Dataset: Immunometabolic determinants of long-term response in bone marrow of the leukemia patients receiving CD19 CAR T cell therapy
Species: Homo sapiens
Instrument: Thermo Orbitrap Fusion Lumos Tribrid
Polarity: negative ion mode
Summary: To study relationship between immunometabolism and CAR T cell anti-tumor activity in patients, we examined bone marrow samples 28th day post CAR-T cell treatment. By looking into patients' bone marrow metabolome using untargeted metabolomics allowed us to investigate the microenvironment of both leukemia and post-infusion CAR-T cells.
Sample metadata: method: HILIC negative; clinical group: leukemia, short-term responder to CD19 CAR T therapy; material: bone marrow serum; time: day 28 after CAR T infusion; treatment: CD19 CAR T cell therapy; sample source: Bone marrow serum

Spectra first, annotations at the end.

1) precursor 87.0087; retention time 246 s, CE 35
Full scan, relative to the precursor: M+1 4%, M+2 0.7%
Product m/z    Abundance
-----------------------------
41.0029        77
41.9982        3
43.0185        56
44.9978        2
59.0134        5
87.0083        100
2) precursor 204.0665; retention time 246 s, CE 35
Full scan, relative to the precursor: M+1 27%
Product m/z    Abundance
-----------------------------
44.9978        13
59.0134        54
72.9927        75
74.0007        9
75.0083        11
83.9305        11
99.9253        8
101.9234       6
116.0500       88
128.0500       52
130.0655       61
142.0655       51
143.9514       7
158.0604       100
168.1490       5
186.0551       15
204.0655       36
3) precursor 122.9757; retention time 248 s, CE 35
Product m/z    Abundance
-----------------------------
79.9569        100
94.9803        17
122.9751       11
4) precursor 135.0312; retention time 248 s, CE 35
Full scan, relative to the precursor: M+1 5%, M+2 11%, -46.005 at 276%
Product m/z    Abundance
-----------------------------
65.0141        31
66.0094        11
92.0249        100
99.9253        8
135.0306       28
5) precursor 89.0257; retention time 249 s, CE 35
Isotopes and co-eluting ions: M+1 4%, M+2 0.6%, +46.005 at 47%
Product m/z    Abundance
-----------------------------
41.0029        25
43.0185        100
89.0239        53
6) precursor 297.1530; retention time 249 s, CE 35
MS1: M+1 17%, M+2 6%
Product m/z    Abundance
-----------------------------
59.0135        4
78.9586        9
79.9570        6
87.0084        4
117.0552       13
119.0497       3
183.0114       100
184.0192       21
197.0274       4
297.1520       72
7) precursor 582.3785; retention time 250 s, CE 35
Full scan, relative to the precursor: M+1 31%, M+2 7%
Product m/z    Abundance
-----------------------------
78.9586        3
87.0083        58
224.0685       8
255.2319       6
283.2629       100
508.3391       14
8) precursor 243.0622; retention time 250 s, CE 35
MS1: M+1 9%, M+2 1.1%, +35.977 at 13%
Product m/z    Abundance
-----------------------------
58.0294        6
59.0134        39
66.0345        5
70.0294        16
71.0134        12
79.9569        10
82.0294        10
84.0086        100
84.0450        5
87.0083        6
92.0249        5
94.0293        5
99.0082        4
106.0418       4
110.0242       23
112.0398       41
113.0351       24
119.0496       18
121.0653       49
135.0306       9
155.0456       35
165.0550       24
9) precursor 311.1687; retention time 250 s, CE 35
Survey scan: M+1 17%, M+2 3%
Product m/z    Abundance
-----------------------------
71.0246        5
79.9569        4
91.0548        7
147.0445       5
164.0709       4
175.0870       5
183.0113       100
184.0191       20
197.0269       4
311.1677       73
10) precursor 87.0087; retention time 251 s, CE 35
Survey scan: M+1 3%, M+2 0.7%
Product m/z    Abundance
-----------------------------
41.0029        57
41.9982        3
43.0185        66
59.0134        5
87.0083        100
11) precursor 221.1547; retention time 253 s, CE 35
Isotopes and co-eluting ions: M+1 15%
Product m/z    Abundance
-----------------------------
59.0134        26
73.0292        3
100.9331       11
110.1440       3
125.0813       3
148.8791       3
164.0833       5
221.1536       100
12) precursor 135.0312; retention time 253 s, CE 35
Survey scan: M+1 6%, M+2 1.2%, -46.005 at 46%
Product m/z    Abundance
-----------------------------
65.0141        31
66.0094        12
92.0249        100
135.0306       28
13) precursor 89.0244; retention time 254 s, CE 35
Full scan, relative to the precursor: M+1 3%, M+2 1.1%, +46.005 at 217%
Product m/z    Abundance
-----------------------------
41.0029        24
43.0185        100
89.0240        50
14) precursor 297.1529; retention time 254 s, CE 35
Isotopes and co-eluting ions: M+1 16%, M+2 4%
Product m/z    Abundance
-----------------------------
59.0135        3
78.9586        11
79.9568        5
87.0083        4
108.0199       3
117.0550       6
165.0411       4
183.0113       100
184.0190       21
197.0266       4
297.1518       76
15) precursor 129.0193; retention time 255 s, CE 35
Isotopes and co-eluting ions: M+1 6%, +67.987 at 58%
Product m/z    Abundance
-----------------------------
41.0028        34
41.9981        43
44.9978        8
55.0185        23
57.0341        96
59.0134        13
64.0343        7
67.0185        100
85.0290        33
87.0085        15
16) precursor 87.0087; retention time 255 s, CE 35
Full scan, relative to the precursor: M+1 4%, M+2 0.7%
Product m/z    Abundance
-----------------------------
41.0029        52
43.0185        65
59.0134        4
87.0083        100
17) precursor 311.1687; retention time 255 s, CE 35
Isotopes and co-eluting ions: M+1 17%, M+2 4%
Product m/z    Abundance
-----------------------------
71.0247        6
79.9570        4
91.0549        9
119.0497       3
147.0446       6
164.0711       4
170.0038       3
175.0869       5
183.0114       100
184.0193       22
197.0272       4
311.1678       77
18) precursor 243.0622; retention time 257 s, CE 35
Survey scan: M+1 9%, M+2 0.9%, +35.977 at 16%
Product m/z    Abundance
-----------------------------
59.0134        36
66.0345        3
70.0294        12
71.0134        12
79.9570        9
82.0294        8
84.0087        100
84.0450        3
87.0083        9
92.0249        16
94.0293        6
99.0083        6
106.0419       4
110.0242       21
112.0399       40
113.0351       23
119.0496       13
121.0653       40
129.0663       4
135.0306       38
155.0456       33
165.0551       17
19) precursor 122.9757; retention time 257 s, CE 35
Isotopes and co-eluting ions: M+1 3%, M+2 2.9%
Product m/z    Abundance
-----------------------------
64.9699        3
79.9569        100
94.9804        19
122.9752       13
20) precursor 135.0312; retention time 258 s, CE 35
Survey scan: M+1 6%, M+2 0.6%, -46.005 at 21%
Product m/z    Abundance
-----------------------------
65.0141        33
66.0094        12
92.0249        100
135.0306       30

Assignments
1 (87.0087): The ion is C3H3O3-. (p = 1.00).
Peaks: 41.0029 = C2HO- | 43.0185 = C2H3O- | 59.0134 = C2H3O2- | 87.0083 = C3H3O3- precursor
2 (204.0665): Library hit: Indolelactic acid; C11H11NO3; [M-H]-; O=C(O)C(O)Cc1c[nH]c2ccccc12.
Peaks: 44.9978 = CHO2- | 72.9927 = C2HO3- | 75.0083 = C2H3O3- | 116.0500 = C8H6N- (*c1c[nH]c2ccccc12) | 128.0500 = C9H6N- (*Cc1c[nH]c2ccccc12) | 130.0655 = C9H8N- (*Cc1c[nH]c2ccccc12) | 142.0655 = C10H8N- | 158.0604 = C10H8NO- | 186.0551 = C11H8NO2- | 204.0655 = C11H10NO3- precursor
3 (122.9757): C2H3O4S-; most likely C2H4O4S as [M-H]-. No structure assigned. Likely class: Organic sulfonic acids and derivatives. (p = 1.00).
Ranked candidates for C2H4O4S [M-H]-: Sulfoacetaldehyde, O=CCS(=O)(=O)O 48% | oxirane-2-sulfonic acid, O=S(=O)(O)C1CO1 4% | other 48%
Peaks: 94.9803 = CH3O3S- | 122.9751 = C2H3O4S- precursor
4 (135.0312): The ion is C5H3N4O-.
Peaks: 65.0141 = C3HN2- | 92.0249 = C4H2N3- | 135.0306 = C5H3N4O- precursor
5 (89.0257): The ion is C3H5O3-.
Peaks: 41.0029 = C2HO- | 43.0185 = C2H3O- | 89.0239 = C3H5O3- precursor
6 (297.1530): C16H25O3S-; most likely C16H26O3S as [M-H]-. No structure assigned. Likely class: Benzene and substituted derivatives.
Ranked candidates for C16H26O3S [M-H]-: 4-decan-3-ylbenzenesulfonic acid, CCCCCCCC(CC)c1ccc(S(=O)(=O)O)cc1 11% | 4-decan-2-ylbenzenesulfonic acid, CCCCCCCCC(C)c1ccc(S(=O)(=O)O)cc1 7% | 4-decylbenzenesulfonic acid, CCCCCCCCCCc1ccc(S(=O)(=O)O)cc1 5% | 4-decan-5-ylbenzenesulfonic acid, CCCCCC(CCCC)c1ccc(S(=O)(=O)O)cc1 4% | C10-LAS, CCCCCCC(CCC)c1ccc(S(=O)(=O)O)cc1 4% | other 69%
Peaks: 59.0135 = C2H3O2- | 117.0552 = C5H9O3- | 183.0114 = C8H7O3S- | 184.0192 = C8H8O3S-• | 297.1520 = C16H25O3S- precursor
7 (582.3785): Level 3: C26H54NO7P | [M+CH3COO]- | LPC 18:0 or isomer. Class: lysophosphatidylcholine.
Peaks: 78.9586 = O3P- | 224.0685 = C7H15NO5P- | 283.2629 = C18H35O2-
8 (243.0622): The ion is C9H11N2O6-. (p = 1.00).
Peaks: 58.0294 = C2H4NO- | 59.0134 = C2H3O2- | 66.0345 = C4H4N- | 70.0294 = C3H4NO- | 71.0134 = C3H3O2- | 82.0294 = C4H4NO- | 84.0086 = C3H2NO2- | 84.0450 = C4H6NO- | 87.0083 = C3H3O3- | 94.0293 = C5H4NO- | 99.0082 = C4H3O3- | 110.0242 = C5H4NO2- | 112.0398 = C5H6NO2- | 113.0351 = C4H5N2O2- | 119.0496 = C8H7O- | 121.0653 = C8H9O- | 155.0456 = C6H7N2O3-
9 (311.1687): C17H27O3S-; most likely C17H28O3S as [M-H]-. No structure assigned. Likely class: Benzene and substituted derivatives. (p = 1.00).
Ranked candidates for C17H28O3S [M-H]-: 4-undecan-6-ylbenzenesulfonic acid, CCCCCC(CCCCC)c1ccc(S(=O)(=O)O)cc1 4% | 4-undecan-2-ylbenzenesulfonic acid, CCCCCCCCCC(C)c1ccc(S(=O)(=O)O)cc1 4% | 4-undecan-3-ylbenzenesulfonic acid, CCCCCCCCC(CC)c1ccc(S(=O)(=O)O)cc1 3% | C11-LAS, CCCCCCC(CCCC)c1ccc(S(=O)(=O)O)cc1 3% | other 86%
Peaks: 91.0548 = C7H7- | 147.0445 = C9H7O2- | 183.0113 = C8H7O3S- | 184.0191 = C8H8O3S-• | 197.0269 = C9H9O3S- | 311.1677 = C17H27O3S- precursor
10 (87.0087): The ion is C3H3O3-.
Peaks: 41.0029 = C2HO- | 43.0185 = C2H3O- | 59.0134 = C2H3O2- | 87.0083 = C3H3O3- precursor
11 (221.1547): C14H21O2-; most likely C14H22O2 as [M-H]-. No structure assigned. Likely class: Benzene and substituted derivatives. (p = 0.94).
Ranked candidates for C14H22O2 [M-H]-: 2,5-Di-tert-butylhydroquinone, CC(C)(C)c1cc(O)c(C(C)(C)C)cc1O 33% | 2,6-Di-tert-butylhydroquinone, CC(C)(C)c1cc(O)cc(C(C)(C)C)c1O 14% | other 53%
Peaks: 59.0134 = C2H3O2- | 73.0292 = C3H5O2- | 164.0833 = C10H12O2-• | 221.1536 = C14H21O2- precursor
12 (135.0312): The ion is C5H3N4O-. Likely class: Imidazopyrimidines. (p = 1.00).
Peaks: 65.0141 = C3HN2- | 92.0249 = C4H2N3- | 135.0306 = C5H3N4O- precursor
13 (89.0244): The ion is C3H5O3-. (p = 1.00).
Peaks: 41.0029 = C2HO- | 43.0185 = C2H3O- | 89.0240 = C3H5O3- precursor
14 (297.1529): C16H25O3S-; most likely C16H26O3S as [M-H]-. No structure assigned. Likely class: Benzene and substituted derivatives.
Ranked candidates for C16H26O3S [M-H]-: 4-decan-3-ylbenzenesulfonic acid, CCCCCCCC(CC)c1ccc(S(=O)(=O)O)cc1 11% | 4-decan-2-ylbenzenesulfonic acid, CCCCCCCCC(C)c1ccc(S(=O)(=O)O)cc1 7% | 4-decylbenzenesulfonic acid, CCCCCCCCCCc1ccc(S(=O)(=O)O)cc1 5% | 4-decan-5-ylbenzenesulfonic acid, CCCCCC(CCCC)c1ccc(S(=O)(=O)O)cc1 4% | C10-LAS, CCCCCCC(CCC)c1ccc(S(=O)(=O)O)cc1 4% | other 69%
Peaks: 87.0083 = C3H3O3- | 117.0550 = C5H9O3- | 183.0113 = C8H7O3S- | 184.0190 = C8H8O3S-• | 197.0266 = C9H9O3S- | 297.1518 = C16H25O3S- precursor
15 (129.0193): C5H5O4-; most likely C5H6O4 as [M-H]-. No structure assigned.
Ranked candidates for C5H6O4 [M-H]-: 2-hydroxy-4-oxopent-2-enoic acid, CC(=O)C=C(O)C(=O)O 11% | 3-hydroxy-2,3-dihydrofuran-5-carboxylic acid, O=C(O)C1=CC(O)CO1 10% | 1-hydroxy-3-oxocyclobutane-1-carboxylic acid, O=C1CC(O)(C(=O)O)C1 6% | other 73%
Peaks: 41.0028 = C2HO- | 44.9978 = CHO2- | 55.0185 = C3H3O- | 57.0341 = C3H5O- | 59.0134 = C2H3O2- | 67.0185 = C4H3O- | 85.0290 = C4H5O2- | 87.0085 = C3H3O3-
16 (87.0087): The ion is C3H3O3-. May be an in-source fragment. (p = 1.00).
Peaks: 41.0029 = C2HO- | 43.0185 = C2H3O- | 59.0134 = C2H3O2- | 87.0083 = C3H3O3- precursor
17 (311.1687): C17H27O3S-; most likely C17H28O3S as [M-H]-. No structure assigned. Likely class: Benzene and substituted derivatives.
Ranked candidates for C17H28O3S [M-H]-: 4-undecan-6-ylbenzenesulfonic acid, CCCCCC(CCCCC)c1ccc(S(=O)(=O)O)cc1 4% | 4-undecan-2-ylbenzenesulfonic acid, CCCCCCCCCC(C)c1ccc(S(=O)(=O)O)cc1 4% | 4-undecan-3-ylbenzenesulfonic acid, CCCCCCCCC(CC)c1ccc(S(=O)(=O)O)cc1 3% | C11-LAS, CCCCCCC(CCCC)c1ccc(S(=O)(=O)O)cc1 3% | other 86%
Peaks: 91.0549 = C7H7- | 147.0446 = C9H7O2- | 183.0114 = C8H7O3S- | 184.0193 = C8H8O3S-• | 311.1678 = C17H27O3S- precursor
18 (243.0622): C9H11N2O6-; most likely C9H12N2O6 as [M-H]-. No structure assigned. (p = 0.98).
Ranked candidates for C9H12N2O6 [M-H]-: O=CC1OC(N2CCC(=O)NC2=O)C(O)C1O (in silico) 11% | other 89%
Peaks: 59.0134 = C2H3O2- | 70.0294 = C3H4NO- | 71.0134 = C3H3O2- | 82.0294 = C4H4NO- | 84.0087 = C3H2NO2- | 87.0083 = C3H3O3- | 94.0293 = C5H4NO- | 99.0083 = C4H3O3- | 110.0242 = C5H4NO2- | 112.0399 = C5H6NO2- | 113.0351 = C4H5N2O2- | 119.0496 = C8H7O- | 121.0653 = C8H9O- | 155.0456 = C6H7N2O3-
19 (122.9757): C2H3O4S-; most likely C2H4O4S as [M-H]-. No structure assigned. Likely class: Organic sulfonic acids and derivatives.
Ranked candidates for C2H4O4S [M-H]-: Sulfoacetaldehyde, O=CCS(=O)(=O)O 48% | oxirane-2-sulfonic acid, O=S(=O)(O)C1CO1 4% | other 48%
Peaks: 94.9804 = CH3O3S- | 122.9752 = C2H3O4S- precursor
20 (135.0312): The ion is C5H3N4O-. Likely class: Imidazopyrimidines. (p = 1.00).
Peaks: 65.0141 = C3HN2- | 92.0249 = C4H2N3- | 135.0306 = C5H3N4O- precursor
